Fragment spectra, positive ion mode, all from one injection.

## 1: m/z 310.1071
top (above 60% of base peak): 310.1075 [precursor]
high (25-60%): 238.0863 [C15H12NO2+ (loss of C3H4O2)],282.0762 [C16H12NO4+ (loss of C2H4)]
mid (5-25%): 210.0552 [C13H8NO2+]
low (below 5%): 80.9486,182.0597 [C12H8NO+],210.0914 [C14H12NO+],247.1348,293.1390
Best ion formula, uncertain: C18H16NO4+. RT = 241 s

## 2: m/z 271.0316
top (above 60% of base peak): 156.0115 [C6H6NO2S+ (piece *S(=O)(=O)c1ccc(N)cc1)]
high (25-60%): 108.0448 [C6H6NO+]
mid (5-25%): 92.0500 [C6H6N+ (piece *c1ccc(N)cc1)],271.0319 [precursor]
low (below 5%): 110.0604 [C6H8NO+],116.0280 [C3H6N3S+]
[M+H]+ of sulfamethizole (C9H10N4O2S2); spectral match. Cc1nnc(NS(=O)(=O)c2ccc(N)cc2)s1. (Benzenoids / Benzene and substituted derivatives). RT = 253 s

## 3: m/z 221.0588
top (above 60% of base peak): 221.0589 [precursor]
high (25-60%): 186.0901 [C10H10N4+•]
mid (5-25%): 185.0823 [C10H9N4+ (loss of HCl)]
low (below 5%): 107.0607,108.0686 [C6H8N2+•],159.0793,169.0635
Likely formula C10H9ClN4 ([M+H]+, ion C10H10ClN4+). RT = 293 s.
Structure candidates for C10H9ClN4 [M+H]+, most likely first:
  0.15 4-N-(6-chloropyridazin-3-yl)benzene-1,4-diamine, Nc1ccc(Nc2ccc(Cl)nn2)cc1
  0.04 4-N-(5-chloropyrimidin-2-yl)benzene-1,4-diamine, Nc1ccc(Nc2ncc(Cl)cn2)cc1
  0.03 Nc1ccc(Nc2nccc(Cl)n2)cc1 (in silico)
  0.78 none of these

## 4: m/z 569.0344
top (above 60% of base peak): 156.0114,285.0212
high (25-60%): 108.0447 [C6H6NO+]
mid (5-25%): 84.0266,92.0500 [C6H6N+],130.0175 [C4H5ClN3+],184.1801,295.2818,299.2389
The ion is C20H19Cl2N8O4S2+. Class: Benzene and substituted derivatives. RT = 294 s

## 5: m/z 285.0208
top (above 60% of base peak): 156.0114 [C6H6NO2S+ (piece *S(=O)(=O)c1ccc(N)cc1)]
high (25-60%): 108.0448 [C6H6NO+]
mid (5-25%): 92.0500 [C6H6N+ (piece *c1ccc(N)cc1)],110.0604 [C6H8NO+],285.0208 [precursor]
low (below 5%): 130.0168 [C4H5ClN3+ (piece *Nc1ccc(Cl)nn1)]
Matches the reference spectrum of Sulfachloropyridazine. Formula C10H9ClN4O2S, ion [M+H]+, structure Nc1ccc(S(=O)(=O)Nc2ccc(Cl)nn2)cc1. Class: Benzenoids / Benzene and substituted derivatives. RT = 297 s

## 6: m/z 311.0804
top (above 60% of base peak): 156.0767 [C6H10N3O2+ (piece *Nc1cc(OC)nc(OC)n1)],311.0806 [precursor]
high (25-60%): 108.0447 [C6H6NO+],156.0113 [C6H6NO2S+ (piece *S(=O)(=O)c1ccc(N)cc1)]
mid (5-25%): 92.0499 [C6H6N+ (piece *c1ccc(N)cc1)],218.0229 [C6H8N3O4S+ (piece *S(=O)(=O)Nc1cc(OC)nc(OC)n1)],245.1031
low (below 5%): 110.0603 [C6H8NO+],127.0503 [C5H7N2O2+],154.0611 [C6H8N3O2+ (piece *Nc1cc(OC)nc(OC)n1)],155.0689,173.0583,230.0796,236.0335
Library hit: Sulfadimethoxine; C12H14N4O4S; [M+H]+; c1c(NS(=O)(=O)c2ccc(N)cc2)nc(OC)nc1OC. Compound class: Benzene and substituted derivatives. RT = 372 s

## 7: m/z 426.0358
top (above 60% of base peak): 156.0114 [C6H6NO2S+]
high (25-60%): 329.0262 [C10H11N5O4S2+•]
mid (5-25%): 92.0500 [C6H6N+],108.0448 [C6H6NO+],116.0281 [C3H6N3S+],156.0809 [C11H10N+],183.0917,247.0540 [C12H11N2O2S+],426.0362 [precursor]
low (below 5%): 93.0577,275.0595
Likely formula C15H15N5O4S3 ([M+H]+, ion C15H16N5O4S3+). Class: Benzene and substituted derivatives. RT = 379 s.
Structure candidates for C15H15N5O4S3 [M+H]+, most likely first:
  0.22 Cc1nnc(NS(=O)(=O)c2ccc(NS(=O)(=O)c3ccc(N)cc3)cc2)s1 (in silico)
  0.78 none of these

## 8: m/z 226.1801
top (above 60% of base peak): 180.1748 [C12H22N+ (loss of CH2O2)],226.1801 [precursor]
high (25-60%): 81.0704 [C6H9+],162.0077,163.1481 [C12H19+ (loss of CH5NO2)]
mid (5-25%): 79.0550 [C6H7+],83.0861 [C6H11+],84.9603,93.0704 [C7H9+],95.0860 [C7H11+],97.0655 [C6H9O+],97.1015 [C7H13+],107.0863 [C8H11+],111.0809 [C7H11O+],121.1014 [C9H13+],124.1123 [C8H14N+],138.1280 [C9H16N+ (loss of C4H8O2)],143.9969,173.1327 [C13H17+ (loss of 2 H2O + NH3)],181.1593 [C12H21O+ (loss of CH3NO)],198.1858 [C12H24NO+ (loss of CO)],208.1698 [C13H22NO+ (loss of H2O)]
The ion is C13H24NO2+. RT = 443 s.
Structure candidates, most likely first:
  0.07 13-amino-13-oxotridecanoic acid, NC(=O)CCCCCCCCCCCC(=O)O as [M+H-H2O]+ (in silico)
  0.04 12-cyanododecanoic acid, N#CCCCCCCCCCCCC(=O)O as [M+H]+
  0.89 none of these

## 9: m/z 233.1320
top (above 60% of base peak): 233.1326 [precursor]
high (25-60%): 91.0548 [C7H7+]
mid (5-25%): 105.0703 [C8H9+],117.0702 [C9H9+],155.0856 [C12H11+ (loss of C6H6)],191.0856 [C15H11+ (loss of C3H6)],204.0936 [C16H12+•],205.1013 [C16H13+ (loss of C2H4)],218.1091 [C17H14+•]
low (below 5%): 115.0547,129.0701 [C10H9+],141.0699 [C11H9+ (loss of C7H8)],178.0778,179.0857,192.0933,203.0855 [C16H11+ (loss of C2H6)],217.1015,231.1174
The ion is C18H17+. RT = 445 s

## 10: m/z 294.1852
top (above 60% of base peak): 233.1325 [C18H17+ (loss of C2H7NO)]
high (25-60%): 91.0548 [C7H7+],105.0703 [C8H9+],117.0702 [C9H9+],294.1855 [precursor]
mid (5-25%): 155.0856 [C12H11+],191.0857 [C15H11+],205.1014 [C16H13+ (loss of C4H11NO)],218.1091 [C17H14+•]
low (below 5%): 129.0695,178.0777,179.0854,204.0939
The ion is C20H24NO+. Class: Dibenzocycloheptenes. RT = 460 s

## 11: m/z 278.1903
top (above 60% of base peak): 278.1904 [precursor]
high (25-60%): 91.0548 [C7H7+ benzyl/tropylium],105.0703 [C8H9+],233.1325 [C18H17+ (loss of C2H7N)]
mid (5-25%): 84.0815 [C5H10N+],117.0702 [C9H9+],155.0856 [C12H11+],191.0855 [C15H11+ (loss of C5H13N)],205.1017 [C16H13+ (piece *C=C1c2ccccc2CCc2ccccc21)],218.1090 [C17H14+•]
low (below 5%): 80.9484,129.0699 [C10H9+],141.0702 [C11H9+],178.0775,179.0862 [C14H11+ (loss of C6H13N)],204.0929,207.1175 [C16H15+ (piece *C=C1c2ccccc2CCc2ccccc21)],222.2368
C20H23N, seen as [M+H]+. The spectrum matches Amitriptyline, CN(C)CCC=C1c2ccccc2CCc2ccccc21 (MSI level 2). Belongs to Dibenzocycloheptenes. RT = 485 s

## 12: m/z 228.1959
top (above 60% of base peak): 95.0861 [C7H11+],109.1016 [C8H13+],175.1483 [C13H19+ (loss of 2 H2O + NH3)]
high (25-60%): 81.0705 [C6H9+],83.0863 [C6H11+],97.1017 [C7H13+]
mid (5-25%): 79.0549 [C6H7+],91.0548 [C7H7+],93.0706 [C7H9+],97.0654 [C6H9O+],105.0703 [C8H9+],111.0809 [C7H11O+],119.0861 [C9H11+],123.1171 [C9H15+],133.1016 [C10H13+ (loss of C3H13NO2)],135.1169 [C10H15+ (loss of C3H11NO2)],137.0963,147.1168 [C11H15+ (loss of C2H11NO2)],149.1329 [C11H17+ (loss of C2H9NO2)],151.1480 [C11H19+ (loss of C2H7NO2)],193.1588 [C13H21O+ (loss of H2O + NH3)],228.1960 [precursor]
The ion is C13H26NO2+. Class: Fatty Acyls. RT = 492 s

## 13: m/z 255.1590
top (above 60% of base peak): 195.1381 [C12H19O2+ (loss of C2H4O2)]
mid (5-25%): 95.0860 [C7H11+],109.1016 [C8H13+],137.0962 [C9H13O+],139.0754 [C8H11O2+],149.1324 [C11H17+],151.1482 [C11H19+],167.1430 [C11H19O+ (loss of C3H4O3)],255.1592 [precursor]
low (below 5%): 107.0860,111.0809,121.1011,125.0965,135.0806,151.1121,153.0912,191.1427,193.1588
The ion is C14H23O4+. RT = 505 s

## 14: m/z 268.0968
top (above 60% of base peak): 268.0969 [precursor]
mid (5-25%): 184.1122 [C13H14N+ (loss of C3O3)],212.1071 [C14H14NO+ (loss of C2O2)]
low (below 5%): 240.1020 [C15H14NO2+ (loss of CO)]
The ion is C16H14NO3+. Class: Coumarins and derivatives. RT = 521 s.
Structure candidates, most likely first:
  0.30 Coumarin 343, O=C(O)c1cc2cc3c4c(c2oc1=O)CCCN4CCC3 as [M+H-H2O]+
  0.04 Cc1cc(=O)oc2c1c(=O)n1c3c(cccc23)CCC1 as [M+H]+
  0.66 none of these

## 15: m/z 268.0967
top (above 60% of base peak): 268.0967 [precursor]
mid (5-25%): 184.1121 [C13H14N+ (loss of C3O3)],212.1070 [C14H14NO+ (loss of C2O2)]
low (below 5%): 196.1123,240.1017
The ion is C16H14NO3+. Class: Coumarins and derivatives. RT = 571 s.
Structure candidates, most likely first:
  0.30 Coumarin 343, O=C(O)c1cc2cc3c4c(c2oc1=O)CCCN4CCC3 as [M+H-H2O]+
  0.04 Cc1cc(=O)oc2c1c(=O)n1c3c(cccc23)CCC1 as [M+H]+
  0.66 none of these

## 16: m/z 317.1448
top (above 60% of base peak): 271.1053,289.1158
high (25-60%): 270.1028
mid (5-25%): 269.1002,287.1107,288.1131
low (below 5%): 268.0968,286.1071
No annotation. RT = 571 s

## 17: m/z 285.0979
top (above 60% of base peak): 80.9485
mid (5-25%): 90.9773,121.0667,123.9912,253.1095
No confident match or formula. RT = 573 s

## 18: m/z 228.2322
top (above 60% of base peak): 85.1018 [C6H13+]
high (25-60%): 90.9774,228.2321 [precursor]
mid (5-25%): 91.9806,116.9520,117.9601,118.9674,119.9756,142.9908,163.9650
low (below 5%): 83.0866 [C6H11+],95.0863 [C7H11+],144.9417
The ion is C14H30NO+. RT = 617 s

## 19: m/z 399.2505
top (above 60% of base peak): 199.0730 [C6H16O5P+]
high (25-60%): 299.1618 [C12H28O6P+ (piece *OP(=O)(OCCOCCCC)OCCOCCCC)]
mid (5-25%): 83.0861 [C6H11+],98.9846 [H4O4P+],101.0965 [C6H13O+ (piece *CCOCCCC)],125.0001 [C2H6O4P+],143.0105 [C2H8O5P+],399.2505 [precursor]
low (below 5%): 243.0984
Neutral formula C18H39O7P ([M+H]+); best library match Tri(butoxyethyl)phosphate, SMILES CCCCOCCOP(=O)(OCCOCCCC)OCCOCCCC. Compound class: Organic acids and derivatives > Organic phosphoric acids and derivatives. RT = 624 s

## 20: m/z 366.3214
top (above 60% of base peak): 89.0603
high (25-60%): 133.0862,195.1229 [C8H19O5+],349.2950 [C19H41O5+ (loss of NH3)]
mid (5-25%): 85.1018 [C6H13+],107.0706 [C4H11O3+],151.0966 [C6H15O4+],177.1123
low (below 5%): 99.1175,243.2322
Likely formula C19H40O5 ([M+NH4]+, ion C19H44NO5+). Class: Organooxygen compounds. RT = 638 s.
Structure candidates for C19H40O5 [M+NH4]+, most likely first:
  0.49 2-[2-[2-(2-undecoxyethoxy)ethoxy]ethoxy]ethanol, CCCCCCCCCCCOCCOCCOCCOCCO
  0.51 none of these

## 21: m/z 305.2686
top (above 60% of base peak): 89.0603
high (25-60%): 90.9772,151.0967 [C6H15O4+]
mid (5-25%): 85.1019 [C6H13+],107.0708 [C4H11O3+],133.0861
The ion is C17H37O4+. Class: Organooxygen compounds. RT = 638 s

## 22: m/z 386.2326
top (above 60% of base peak): 107.0496 [C7H7O+]
high (25-60%): 229.0860 [C14H13O3+]
mid (5-25%): 135.0441 [C8H7O2+],163.1118 [C11H15O+],191.1068 [C12H15O2+],285.1485 [C18H21O3+]
low (below 5%): 201.0914 [C13H13O2+],257.0817,313.1439 [C19H21O4+ (loss of C4H11N)],351.1432,386.2349 [precursor]
The ion is C23H32NO4+. Class: Benzene and substituted derivatives. RT = 645 s

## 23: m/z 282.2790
top (above 60% of base peak): 282.2796 [precursor]
high (25-60%): 81.0705 [C6H9+],83.0863 [C6H11+],95.0859 [C7H11+],97.1016 [C7H13+],135.1169 [C10H15+],247.2419 [C18H31+ (loss of H2O + NH3)],265.2519
mid (5-25%): 86.0608 [C4H8NO+],93.0703 [C7H9+],97.0652,107.0859 [C8H11+],109.1016 [C8H13+],111.0810,111.1172 [C8H15+],114.0916 [C6H12NO+],121.1015 [C9H13+],123.1171 [C9H15+],128.1073 [C7H14NO+],142.1223 [C8H16NO+],149.1324 [C11H17+],163.1481
Tentative: FA 18:1 amide (C18H35NO, [M+H]+). Belongs to fatty acid amide. RT = 648 s

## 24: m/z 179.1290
top (above 60% of base peak): 137.0822 [C6H9N4+ (loss of C3H6)]
high (25-60%): 95.0609 [C5H7N2+ (loss of C4H8N2)],179.1292 [precursor]
mid (5-25%): 96.0562 [C4H6N3+ (loss of C5H9N)],97.0766 [C5H9N2+ (loss of C4H6N2)],109.0765 [C6H9N2+ (loss of C3H6N2)],110.0718 [C5H8N3+ (loss of C4H7N)],111.0921 [C6H11N2+ (loss of C3H4N2)],120.0560 [C6H6N3+ (loss of C3H9N)],121.0762 [C7H9N2+ (loss of C2H6N2)],136.0871 [C7H10N3+ (loss of C2H5N)],138.0662,138.1025 [C7H12N3+ (loss of C2H3N)],162.1025 [C9H12N3+ (loss of NH3)]
low (below 5%): 81.0452,83.0612 [C4H7N2+ (loss of C5H8N2)],122.0715 [C6H8N3+ (loss of C3H7N)],124.0873 [C6H10N3+ (loss of C3H5N)],137.1073 [C8H13N2+ (loss of CH2N2)],139.1105,152.1181 [C8H14N3+ (loss of HCN)],161.0821
The ion is C9H15N4+. RT = 658 s

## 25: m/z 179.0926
top (above 60% of base peak): 137.0823 [C6H9N4+ (loss of C2H2O)]
high (25-60%): 95.0609 [C5H7N2+ (loss of C3H4N2O)]
mid (5-25%): 83.0610 [C4H7N2+ (loss of C4H4N2O)],96.0562 [C4H6N3+ (loss of C4H5NO)],97.0765 [C5H9N2+ (loss of C3H2N2O)],109.0763 [C6H9N2+ (loss of C2H2N2O)],110.0717 [C5H8N3+ (loss of C3H3NO)],111.0920 [C6H11N2+ (loss of C2N2O)],120.0557 [C6H6N3+ (loss of C2H5NO)],121.0765 [C7H9N2+ (loss of CH2N2O)],124.0871 [C6H10N3+ (loss of C2HNO)],136.0870 [C7H10N3+ (loss of HNCO)],137.1070,138.0666 [C6H8N3O+ (loss of C2H3N)],138.1027,162.1027,179.0934 [precursor]
low (below 5%): 97.0399 [C4H5N2O+ (loss of C4H6N2)],112.0874 [C5H10N3+ (loss of C3HNO)],134.0713,152.1177,161.0822 [C8H9N4+ (loss of H2O)]
The ion is C8H11N4O+. RT = 658 s

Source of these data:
MS platform: Q Exactive
Study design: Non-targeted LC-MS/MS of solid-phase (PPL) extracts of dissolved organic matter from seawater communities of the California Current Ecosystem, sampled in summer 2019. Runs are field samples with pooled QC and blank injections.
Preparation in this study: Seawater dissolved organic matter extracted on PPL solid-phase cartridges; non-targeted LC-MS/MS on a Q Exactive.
This injection: run type: pooled QC
Dataset: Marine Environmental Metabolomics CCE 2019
